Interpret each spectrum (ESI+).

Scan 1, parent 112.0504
strong (>30%): 112.050 [precursor]
medium (5-30%): 95.024 [C4H3N2O+ (loss of NH3)]
weak (<5%): 69.045 [C3H5N2+ (loss of HNCO)] 84.081 94.040 [C4H4N3+ (loss of H2O)] 70.029 [C3H4NO+ (loss of CH2N2)] 95.060 70.065 96.008
Composition C4H6N3O+; not identified further. Class: Diazines. Confidence 1.00. Eluted at 17 s.

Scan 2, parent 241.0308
strong (>30%): 151.983 [C3H6NO2S2+ (loss of C3H7NO2)] 120.011 [C3H6NO2S+ (loss of C3H7NO2S)] 122.027 [C3H8NO2S+ (loss of C3H5NO2S)] 74.024 [C2H4NO2+ (loss of C4H9NO2S2)]
medium (5-30%): 241.030 [precursor] 74.006 [C2H4NS+ (loss of C4H9NO4S)] 153.999 [C3H8NO2S2+ (loss of C3H5NO2)] 195.026 [C5H11N2O2S2+ (loss of CH2O2)] 184.012 177.999 [C5H8NO2S2+ (loss of CH5NO2)]
weak (<5%): 84.044 126.022 88.039 [C3H6NO2+ (loss of C3H7NO2S2)] 84.081 70.029 166.002 195.043 136.972 [C3H5O2S2+ (loss of C3H8N2O2)]
Putatively Cystine (C6H12N2O4S2, [M+H]+): NC(CSSCC(N)C(=O)O)C(=O)O Stereochemistry is not determined. Belongs to Carboxylic acids and derivatives. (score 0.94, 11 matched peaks). Eluted at 18 s.

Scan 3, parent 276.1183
strong (>30%): 130.050 [C5H8NO3+ (loss of C5H10N2O3)] 84.044 [C4H6NO+ (loss of C6H12N2O5)] 148.061 [C5H10NO4+ (loss of C5H8N2O2)] 84.081 [C5H10N+ (loss of C5H8N2O6)] 147.076 [C5H11N2O3+ (loss of C5H7NO3)] 129.102 [C6H13N2O+ (loss of C4H5NO5)] 70.065 [C4H8N+]
medium (5-30%): 113.000 102.055 [C4H8NO2+ (loss of C6H10N2O4)] 200.085 102.091 [C5H12NO+ (loss of C5H6N2O5)] 244.074 130.086 [C6H12NO2+ (loss of C4H6N2O4)] 60.081 [C3H10N+] 101.071 [C4H9N2O+ (loss of C6H9NO5)] 72.081 [C4H10N+] 90.055 [C3H8NO2+ (loss of C7H10N2O4)] 141.011 258.144 175.119 60.056 147.112 [C6H15N2O2+ (loss of C4H3NO4)] 241.082 [C10H13N2O5+ (loss of H2O + NH3)] 85.028 [C4H5O2+ (loss of C6H13N3O4)] 168.066 [C8H10NO3+ (loss of C2H8N2O3)] 126.091 [C7H12NO+ (loss of C3H6N2O5)]
weak (<5%): 159.076 214.071
Composition C10H18N3O6+; not identified further. Class: Carboxylic acids and derivatives. Confidence 1.00. Eluted at 19 s.

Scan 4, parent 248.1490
strong (>30%): 85.028 [C4H5O2+ (loss of C7H17NO3)] 248.149 [precursor]
medium (5-30%): 86.096 [C5H12N+ (loss of C6H10O5)] 103.039 [C4H7O3+ (loss of C7H15NO2)] 189.076 [C8H13O5+ (loss of C3H9N)] 60.081 [C3H10N+ (loss of C8H12O5)]
weak (<5%): 150.055 [C8H8NO2+ (loss of C3H14O3)] 87.044 [C4H7O2+ (loss of C7H15NO3)] 87.100 144.102 [C7H14NO2+ (loss of C4H8O3)] 145.050 [C6H9O4+ (loss of C5H13NO)] 84.081 72.081
acylcarnitine; CAR 4:0;O; C11H21NO5; [M+H]+. The places of the oxygens and of any double bond are not determined. Eluted at 21 s.

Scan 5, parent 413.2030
strong (>30%): 187.108 [C8H15N2O3+] 70.065 [C4H8N+]
medium (5-30%): 199.107 [C9H15N2O3+] 227.102 [C10H15N2O4+ (loss of C8H14N2O3)]
weak (<5%): 188.111 209.092 90.055
C18H29N4O7+; most likely C18H28N4O7 as [M+H]+. No structure assigned. Class: Polypeptides. Confidence 0.98. Eluted at 23 s.
Chance of each structure for C18H28N4O7 [M+H]+: CC(NC(=O)C1CCCN1C(=O)C(CCC(=O)O)NC(=O)C1CCCN1)C(=O)O (in silico), p=0.20; none of these, p=0.80

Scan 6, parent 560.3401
strong (>30%): 84.081 [C5H10N+] 129.102 [C6H13N2O+]
medium (5-30%): 159.028 [C6H7O5+] 136.062 [C5H6N5+] 112.051 [C4H6N3O+] 239.149 560.339 [precursor] 240.134 [C11H18N3O3+] 205.097 [C11H13N2O2+] 155.118 [C8H15N2O+] 86.096 [C5H12N+] 101.071 [C4H9N2O+]
weak (<5%): 313.188 [C14H25N4O4+] 84.044 [C4H6NO+] 222.123 [C11H16N3O2+] 197.129 [C10H17N2O2+] 101.107 [C5H13N2+] 152.056 214.155 [C10H20N3O2+] 112.043 242.150 217.166 272.960 189.104 532.288 180.946 148.037
C24H46N7O8+; most likely C24H45N7O8 as [M+H]+. No structure assigned. Class: Carboxylic acids and derivatives. Confidence 0.94. Eluted at 25 s.
Chance of each structure for C24H45N7O8 [M+H]+: CC(C)CC(NC(=O)C(CCC(N)=O)NC(=O)C(N)CCCCN)C(=O)NC(C)C(=O)NC(C(=O)O)C(C)O (in silico), p=0.12; none of these, p=0.88

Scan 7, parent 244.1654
strong (>30%): 70.065 [C4H8N+ (loss of C7H14N2O3)] 112.050 [C4H6N3O+ (loss of C7H16O2)] 84.081 [C5H10N+ (loss of C6H12N2O3)] 244.166 [precursor]
medium (5-30%): 147.113 [C6H15N2O2+ (loss of C5H7NO)] 129.102 [C6H13N2O+ (loss of C5H9NO2)] 130.086 [C6H12NO2+ (loss of C5H10N2O)] 142.032 101.107 [C5H13N2+ (loss of C6H9NO3)] 226.155 [C11H20N3O2+ (loss of H2O)] 214.940 188.924
weak (<5%): 196.930 170.913 86.097 [C5H12N+ (loss of C6H10N2O3)] 199.072 209.129
Composition C11H22N3O3+; not identified further. Class: Carboxylic acids and derivatives. Confidence 1.00. Eluted at 25 s.

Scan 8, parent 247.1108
strong (>30%): 70.065 [C4H8N+ (loss of C6H11NO3S)]
medium (5-30%): 72.081 [C4H10N+ (loss of C6H9NO3S)] 118.086 [C5H12NO2+ (loss of C5H7NOS)] 247.109 [precursor] 84.044 [C4H6NO+ (loss of C6H13NO2S)] 86.097 [C5H12N+ (loss of C5H7NO3S)] 184.097 [C9H14NO3+ (loss of CH5NS)]
weak (<5%): 130.050 [C5H8NO3+ (loss of C5H11NS)] 230.102 136.076 84.081 150.058
Composition C10H19N2O3S+; not identified further. Class: Carboxylic acids and derivatives. Confidence 1.00. Eluted at 26 s.

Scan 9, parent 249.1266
strong (>30%): 72.081 [C4H10N+ (loss of C6H11NO3S)]
medium (5-30%): 150.058 [C5H12NO2S+ (loss of C5H9NO)] 222.043 136.062 55.055 [C4H7+ (loss of C6H14N2O3S)] 162.022
weak (<5%): 204.033 133.032 [C5H9O2S+ (loss of C5H12N2O)] 249.127 [precursor] 104.053 [C4H10NS+ (loss of C6H11NO3)] 56.965 240.054 214.017 186.022 155.118 [C8H15N2O+ (loss of C2H6O2S)] 73.084 176.038
[M+H]+ of C10H20N2O3S; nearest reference CSCCC(NC(=O)C(N)C(C)C)C(=O)O, or a close isomer. (Organic acids and derivatives > Carboxylic acids and derivatives). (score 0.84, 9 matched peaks). Eluted at 30 s.

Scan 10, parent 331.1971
strong (>30%): 86.097 [C5H12N+] 136.062
medium (5-30%): 70.065 [C4H8N+] 129.102 [C6H13N2O+] 200.103 [C8H14N3O3+ (loss of C6H13NO2)] 157.133 [C8H17N2O+ (loss of C6H10N2O4)] 196.144 [C10H18N3O+ (loss of C4H9NO4)] 242.150 [C11H20N3O3+ (loss of C3H7NO2)] 197.128 [C10H17N2O2+ (loss of C4H10N2O3)] 201.087 [C8H13N2O4+ (loss of C6H14N2O)] 84.081 [C5H10N+] 131.118 [C6H15N2O+] 84.044 [C4H6NO+] 90.055 [C3H8NO2+] 215.139 [C10H19N2O3+ (loss of C4H8N2O2)] 214.156 [C10H20N3O2+ (loss of C4H7NO3)]
weak (<5%): 225.124 [C11H17N2O3+ (loss of C3H10N2O2)] 313.186 [C14H25N4O4+ (loss of H2O)] 148.060 218.114 110.071 185.128 129.067 183.148 218.149 155.082 302.223 83.061
C14H27N4O5+; most likely C14H26N4O5 as [M+H]+. No structure assigned. Confidence 0.94. Eluted at 32 s.

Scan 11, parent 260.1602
strong (>30%): 242.150 [C11H20N3O3+ (loss of H2O)] 86.096 [C5H12N+ (loss of C6H10N2O4)] 197.128 [C10H17N2O2+ (loss of CH5NO2)] 84.045 [C4H6NO+ (loss of C7H16N2O3)] 243.134 [C11H19N2O4+ (loss of NH3)] 132.102 [C6H14NO2+ (loss of C5H8N2O2)] 83.061 [C4H7N2+ (loss of C7H15NO4)]
medium (5-30%): 84.081 [C5H10N+ (loss of C6H12N2O4)] 196.144 [C10H18N3O+ (loss of CH2O2 + H2O)] 129.102 [C6H13N2O+ (loss of C5H9NO3)] 70.065 [C4H8N+ (loss of C7H14N2O4)] 172.952 101.071 [C4H9N2O+ (loss of C7H13NO3)]
weak (<5%): 72.081 [C4H10N+ (loss of C7H12N2O4)] 232.964 162.076 [C6H12NO4+ (loss of C5H10N2)] 237.908 129.066 84.960 102.055
C11H22N3O4+; most likely C11H21N3O4 as [M+H]+. No structure assigned. Class: Carboxylic acids and derivatives. Confidence 0.97. Eluted at 34 s.
Chance of each structure for C11H21N3O4 [M+H]+: Gln-Ile, CCC(C)C(NC(=O)C(N)CCC(N)=O)C(=O)O, p=0.10; Gln-Leu, CC(C)CC(NC(=O)C(N)CCC(N)=O)C(=O)O, p=0.06; none of these, p=0.84

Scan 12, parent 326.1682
strong (>30%): 326.168 [precursor]
medium (5-30%): 70.065 [C4H8N+] 86.097 [C5H12N+] 213.048 [C6H10N2NaO5+ (loss of C7H15N)] 84.044 [C4H6NO+] 72.081 [C4H10N+] 84.081 [C5H10N+] 152.057 112.051 [C4H6N3O+] 188.064 [C4H11N3NaO4+ (loss of C9H14O)] 178.990
C13H25N3NaO5+; most likely C13H25N3O5 as [M+Na]+. No structure assigned. Class: Polypeptides. This ion alone may not settle the call. Confidence 0.92. Eluted at 36 s.

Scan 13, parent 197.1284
strong (>30%): 86.097 [C5H12N+ (loss of C5H5NO2)] 84.044 [C4H6NO+ (loss of C6H11NO)]
medium (5-30%): 70.066 [C4H8N+ (loss of C6H9NO2)] 174.985 136.076 [C8H10NO+ (loss of C2H7NO)] 129.066 [C5H9N2O2+ (loss of C5H8)] 197.129 [precursor]
weak (<5%): 141.066 152.108 69.070 172.953 95.029 156.975 97.110
Composition C10H17N2O2+; not identified further. Class: Carboxylic acids and derivatives. May be an in-source fragment. Confidence 0.93. Eluted at 38 s.

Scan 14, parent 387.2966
strong (>30%): 84.081 [C5H10N+] 387.297 [precursor]
medium (5-30%): 183.149 [C10H19N2O+] 274.212 [C13H28N3O3+ (loss of C6H11NO)] 129.139 [C7H17N2+] 70.065 [C4H8N+] 228.207 [C12H26N3O+ (loss of C7H13NO3)] 86.097 [C5H12N+]
weak (<5%): 256.202 72.081 108.948 60.045
C19H39N4O4+; most likely C19H38N4O4 as [M+H]+. No structure assigned. Class: Carboxylic acids and derivatives. Confidence 0.96. Eluted at 41 s.

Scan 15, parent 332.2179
strong (>30%): 86.097 [C5H12N+] 185.165 [C10H21N2O+ (loss of C5H9NO4)] 72.081 [C4H10N+]
medium (5-30%): 136.062 213.160 [C11H21N2O2+ (loss of C4H9NO3)] 215.139 [C10H19N2O3+ (loss of C5H11NO2)] 237.797 176.218
weak (<5%): 178.040 242.243
C15H30N3O5+; most likely C15H29N3O5 as [M+H]+. No structure assigned. Confidence 0.95. Eluted at 43 s.
Chance of each structure for C15H29N3O5 [M+H]+: Leu-Val-Thr, CC(C)CC(N)C(=O)NC(C(=O)NC(C(=O)O)C(C)O)C(C)C, p=0.08; Ile-Val-Thr, CCC(C)C(N)C(=O)NC(C(=O)NC(C(=O)O)C(C)O)C(C)C, p=0.03; none of these, p=0.89

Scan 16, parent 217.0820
strong (>30%): 126.055 [C6H8NO2+ (loss of C2H5NO3)] 60.045 [C2H6NO+ (loss of C6H7NO4)] 102.055 [C4H8NO2+ (loss of C4H5NO3)] 154.050 [C7H8NO3+ (loss of CH5NO2)] 189.087 [C7H13N2O4+ (loss of CO)] 144.066 [C6H10NO3+ (loss of C2H3NO2)]
medium (5-30%): 84.044 [C4H6NO+ (loss of C4H7NO4)] 171.077 [C7H11N2O3+ (loss of CH2O2)] 98.060 [C5H8NO+ (loss of C3H5NO4)] 194.943 87.055 [C3H7N2O+ (loss of C5H6O4)] 84.960 70.065 [C4H8N+ (loss of C4H5NO5)] 85.029 [C4H5O2+ (loss of C4H8N2O3)]
weak (<5%): 51.012
Composition C8H13N2O5+; not identified further. Confidence 0.94. Eluted at 50 s.

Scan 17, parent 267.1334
strong (>30%): 74.060 [C3H8NO+ (loss of C10H11NO3)] 166.086 [C9H12NO2+ (loss of C4H7NO2)] 120.081 [C8H10N+ phenylalanine immonium]
medium (5-30%): 221.129 [C12H17N2O2+ (loss of CH2O2)] 56.050 [C3H6N+] 204.047
weak (<5%): 258.779 128.948
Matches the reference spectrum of H-Thr-Phe-OH. Formula C13H18N2O4, ion [M+H]+, structure c1ccc(CC(NC(=O)C(N)C(C)O)C(=O)O)cc1. Compound class: Organic acids and derivatives / Carboxylic acids and derivatives. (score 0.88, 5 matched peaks). Eluted at 54 s.

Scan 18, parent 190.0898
strong (>30%): 86.097 [C5H12N+ (loss of C3H4O2S)] 173.063 [C8H13O2S+ (loss of NH3)] 58.996 [C2H3S+ (loss of C6H13NO2)] 67.055 [C5H7+ (loss of C3H9NO2S)]
medium (5-30%): 144.084 [C7H14NS+ (loss of CH2O2)] 86.990 [C3H3OS+ (loss of C5H13NO)] 101.042 [C5H9S+ (loss of C3H7NO2)] 76.022 [C2H6NS+ (loss of C6H10O2)] 127.058 [C7H11S+ (loss of CH5NO2)] 69.070 [C5H9+ (loss of C3H7NO2S)] 105.001 [C3H5O2S+ (loss of C5H11N)] 190.090 [precursor] 50.029
C8H16NO2S+; most likely C8H15NO2S as [M+H]+. No structure assigned. Class: Carboxylic acids and derivatives. Confidence 1.00. Eluted at 112 s.
Chance of each structure for C8H15NO2S [M+H]+: 2-(2-methylpropyl)-1,3-thiazolidine-4-carboxylic acid, CC(C)CC1NC(C(=O)O)CS1, p=0.35; 2-butyl-1,3-thiazolidine-4-carboxylic acid, CCCCC1NC(C(=O)O)CS1, p=0.17; 2-butan-2-yl-1,3-thiazolidine-4-carboxylic acid, CCC(C)C1NC(C(=O)O)CS1, p=0.03; none of these, p=0.45

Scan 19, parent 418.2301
strong (>30%): 129.102 [C6H13N2O+] 84.081 [C5H10N+] 218.150 [C9H20N3O3+]
medium (5-30%): 201.124 [C9H17N2O3+] 418.230 [precursor] 70.066 [C4H8N+] 173.093 147.112 [C6H15N2O2+] 102.055 [C4H8NO2+] 245.033 323.051 155.082 [C7H11N2O2+]
weak (<5%): 72.081 [C4H10N+]
C17H32N5O7+; most likely C17H31N5O7 as [M+H]+. No structure assigned. Class: Polypeptides. Confidence 0.98. Eluted at 113 s.

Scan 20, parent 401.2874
strong (>30%): 401.287 [precursor] 70.065 [C4H8N+] 225.171 [C11H21N4O+ (loss of C7H16N2O3)]
medium (5-30%): 86.096 [C5H12N+] 288.202 [C12H26N5O3+ (loss of C6H11NO)] 72.081 [C4H10N+] 112.087 [C5H10N3+] 84.081 [C5H10N+] 157.109 [C6H13N4O+] 129.102 [C6H13N2O+] 202.107 [C9H16NO4+ (loss of C9H21N5)] 271.176 [C12H23N4O3+ (loss of C6H14N2O)] 140.082 [C6H10N3O+] 384.261 [C18H34N5O4+ (loss of NH3)] 183.149 [C10H19N2O+] 210.160 [C11H20N3O+ (loss of C7H17N3O3)] 60.056 143.118 [C7H15N2O+]
weak (<5%): 88.076 [C4H10NO+] 346.163 270.192 [C12H24N5O2+ (loss of C6H13NO2)] 377.652 81.010 71.949
C18H37N6O4+; most likely C18H36N6O4 as [M+H]+. No structure assigned. Class: Polypeptides. Confidence 0.97. Eluted at 119 s.
Chance of each structure for C18H36N6O4 [M+H]+: Arg-Ile-Ile, CCC(C)C(NC(=O)C(NC(=O)C(N)CCCN=C(N)N)C(C)CC)C(=O)O, p=0.08; Arg-Ile-Leu, CCC(C)C(NC(=O)C(N)CCCN=C(N)N)C(=O)NC(CC(C)C)C(=O)O, p=0.04; Arg-Leu-Ile, CCC(C)C(NC(=O)C(CC(C)C)NC(=O)C(N)CCCN=C(N)N)C(=O)O, p=0.04; none of these, p=0.84

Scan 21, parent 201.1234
strong (>30%): 173.129 [C8H17N2O2+ (loss of CO)] 72.081 [C4H10N+ (loss of C5H7NO3)] 74.060 [C3H8NO+ (loss of C6H9NO2)] 128.107 [C7H14NO+ (loss of C2H3NO2)] 101.071 [C4H9N2O+ (loss of C5H8O2)]
medium (5-30%): 86.096 [C5H12N+ (loss of C4H5NO3)] 144.066 [C6H10NO3+ (loss of C3H7N)] 56.050 [C3H6N+ (loss of C6H11NO3)] 116.071 [C5H10NO2+ (loss of C4H7NO)] 155.975 177.957 129.102 [C6H13N2O+ (loss of C3H4O2)] 156.102 [C8H14NO2+ (loss of CH3NO)] 112.076 [C6H10NO+ (loss of C3H7NO2)] 70.066 [C4H8N+ (loss of C5H9NO3)] 84.045 [C4H6NO+ (loss of C5H11NO2)]
weak (<5%): 58.066 [C3H8N+ (loss of C6H9NO3)] 110.096 [C7H12N+ (loss of C2H5NO3)] 60.045 [C2H6NO+ (loss of C7H11NO2)] 165.200 84.960 158.082 102.055 188.185 98.061 69.003
Composition C9H17N2O3+; not identified further. Class: Carboxylic acids and derivatives. Confidence 0.99. Eluted at 124 s.
Chance of each structure for C9H16N2O3 [M+H]+: 3-[(1R)-1-hydroxyethyl]-6-propan-2-ylpiperazine-2,5-dione, CC(C)C1NC(=O)C(C(C)O)NC1=O, p=0.26; none of these, p=0.74

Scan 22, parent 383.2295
strong (>30%): 70.065 [C4H8N+] 127.087 [C6H11N2O+] 86.097 [C5H12N+] 155.082 [C7H11N2O2+]
medium (5-30%): 84.081 [C5H10N+] 129.103 [C6H13N2O+] 72.081 [C4H10N+] 120.081 [C8H10N+]
weak (<5%): 349.891 55.055 [C4H7+] 139.955 54.055
C18H31N4O5+; most likely C18H30N4O5 as [M+H]+. No structure assigned. Class: Polypeptides. Confidence 0.95. Eluted at 131 s.
Chance of each structure for C18H30N4O5 [M+H]+: CC(C)CC(NC(=O)C1CCCN1C(=O)C1CCCN1C(=O)CN)C(=O)O (in silico), p=0.10; CCC(C)C(NC(=O)C1CCCN1C(=O)C1CCCN1C(=O)CN)C(=O)O (in silico), p=0.06; none of these, p=0.84

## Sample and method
Organism or sample type: Mus musculus
Instrument: Q Exactive
Study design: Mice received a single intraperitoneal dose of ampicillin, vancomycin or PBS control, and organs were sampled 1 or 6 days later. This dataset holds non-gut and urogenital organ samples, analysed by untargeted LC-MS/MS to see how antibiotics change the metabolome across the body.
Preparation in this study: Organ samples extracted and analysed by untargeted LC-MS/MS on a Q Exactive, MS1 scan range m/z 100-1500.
Sex: female
Material: spleen
Title: ABX 3D Mouse Plates 22-28
Tags: 3DMouse
Repository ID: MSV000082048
